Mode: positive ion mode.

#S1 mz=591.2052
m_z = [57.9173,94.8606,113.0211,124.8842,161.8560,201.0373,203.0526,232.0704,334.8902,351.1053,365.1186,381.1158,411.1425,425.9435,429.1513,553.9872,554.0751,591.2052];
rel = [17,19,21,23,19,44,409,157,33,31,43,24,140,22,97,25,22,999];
ion = ["","","C3H6NaO3+","","","C6H10NaO6+","C6H12NaO6+","C11H13NaO4+•","","C15H20NaO8+","","C16H22NaO9+","C21H24NaO7+","","C21H26NaO8+","","","C27H36NaO13+ (precursor)"]
Assignment: Ion C27H36NaO13+, likely [M+Na]+ of C27H36O13; structure open. Eluted at 246 s.
Possible structures for C27H36O13 [M+Na]+ (probability): Guaiacylglycerol beta-sinapyl ether 7-O-glucoside, COc1cc(C(OC2OC(CO)C(O)C(O)C2O)C(CO)Oc2c(OC)cc(C=CCO)cc2OC)ccc1O: 44%; COc1cc(C(O)C(COC2OC(CO)C(O)C(O)C2O)Oc2c(OC)cc(CC=CO)cc2OC)ccc1O: 4%; none of these: 52%

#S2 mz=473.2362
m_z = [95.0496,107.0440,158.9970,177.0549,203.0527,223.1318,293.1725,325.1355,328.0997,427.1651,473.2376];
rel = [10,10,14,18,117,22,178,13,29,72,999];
ion = ["C6H7O+","","","C10H9O3+","C6H12NaO6+","C11H20NaO3+","C15H26NaO4+","","","","C21H38NaO10+ (precursor)"]
Assignment: Ion C21H38NaO10+, likely [M+Na]+ of C21H38O10; structure open. Eluted at 241 s.
Possible structures for C21H38O10 [M+Na]+ (probability): Atractyloside B, CC(C)(OC1OC(CO)C(O)C(O)C1O)C1CCC(O)(CO)C2CC(O)C(C)(O)C2C1: 17%; none of these: 83%

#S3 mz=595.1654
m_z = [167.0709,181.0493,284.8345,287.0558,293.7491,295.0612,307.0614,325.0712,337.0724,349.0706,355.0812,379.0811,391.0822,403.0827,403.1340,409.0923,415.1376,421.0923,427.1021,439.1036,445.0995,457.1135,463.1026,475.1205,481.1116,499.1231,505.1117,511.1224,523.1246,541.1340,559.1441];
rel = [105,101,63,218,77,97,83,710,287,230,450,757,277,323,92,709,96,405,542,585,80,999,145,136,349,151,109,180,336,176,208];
ion = ["","","","C15H11O6+","","C17H11O5+","C18H11O5+","C18H13O6+","C19H13O6+","","C19H15O7+","","","","","","","","C22H19O9+","","C18H21O13+","C23H21O10+","C25H19O9+","","C25H21O10+","C25H23O11+ (loss of C2H8O4)","C27H21O10+ (loss of H10O5)","C26H23O11+ (loss of CH8O4)","C27H23O11+ (loss of H8O4)","C27H25O12+ (loss of 3 H2O)","C27H27O13+ (loss of 2 H2O)"]
Assignment: Putatively Vicenin 2 (C27H30O15, [M+H]+): O=c1cc(-c2ccc(O)cc2)oc2c(C3OC(CO)C(O)C(O)C3O)c(O)c(C3OC(CO)C(O)C(O)C3O)c(O)c12 No standard was run, so an isomer is possible. Belongs to Flavonoids. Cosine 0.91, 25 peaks. Eluted at 226 s.

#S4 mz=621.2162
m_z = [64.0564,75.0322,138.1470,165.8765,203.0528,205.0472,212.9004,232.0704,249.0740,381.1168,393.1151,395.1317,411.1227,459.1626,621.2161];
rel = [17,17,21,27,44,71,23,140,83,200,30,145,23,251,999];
ion = ["","","","","C6H12NaO6+","C9H10NaO4+","","C11H13NaO4+•","C11H14NaO5+","C16H22NaO9+","C17H22NaO9+","C17H24NaO9+","","C22H28NaO9+","C28H38NaO14+ (precursor)"]
Assignment: Ion C28H38NaO14+, likely [M+Na]+ of C28H38O14; structure open. Likely class: Lignan glycosides. Eluted at 247 s.
Possible structures for C28H38O14 [M+Na]+ (probability): COc1cc(C=CCO)cc(OC)c1OC(CO)C(O)c1cc(OC)c(OC2OC(CO)C(O)C(O)C2O)c(OC)c1: 44%; COc1cc(C(O)C(COC2OC(CO)C(O)C(O)C2O)Oc2c(OC)cc(CC=CO)cc2OC)cc(OC)c1O: 4%; COc1cc(OC(CO)C(O)c2cc(OC)c(OC3OC(CO)C(O)C(O)C3O)c(OC)c2)c(OC)cc1C=CCO: 4%; none of these: 48%

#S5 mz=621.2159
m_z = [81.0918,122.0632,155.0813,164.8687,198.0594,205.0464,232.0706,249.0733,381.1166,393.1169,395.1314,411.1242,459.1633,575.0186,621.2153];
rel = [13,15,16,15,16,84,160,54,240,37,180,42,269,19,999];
ion = ["","","","","","","C11H13NaO4+•","C11H14NaO5+","C16H22NaO9+","","C17H24NaO9+","","C22H28NaO9+","","C28H38NaO14+ (precursor)"]
Assignment: Ion C28H38NaO14+, likely [M+Na]+ of C28H38O14; structure open. Likely class: Lignan glycosides. Eluted at 249 s.
Possible structures for C28H38O14 [M+Na]+ (probability): COc1cc(C=CCO)cc(OC)c1OC(CO)C(O)c1cc(OC)c(OC2OC(CO)C(O)C(O)C2O)c(OC)c1: 44%; COc1cc(C(O)C(COC2OC(CO)C(O)C(O)C2O)Oc2c(OC)cc(CC=CO)cc2OC)cc(OC)c1O: 4%; COc1cc(OC(CO)C(O)c2cc(OC)c(OC3OC(CO)C(O)C(O)C3O)c(OC)c2)c(OC)cc1C=CCO: 4%; none of these: 48%

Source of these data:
Organism: Pycnanthemum virginianum
Mass spectrometer: Orbitrap Fusion
Study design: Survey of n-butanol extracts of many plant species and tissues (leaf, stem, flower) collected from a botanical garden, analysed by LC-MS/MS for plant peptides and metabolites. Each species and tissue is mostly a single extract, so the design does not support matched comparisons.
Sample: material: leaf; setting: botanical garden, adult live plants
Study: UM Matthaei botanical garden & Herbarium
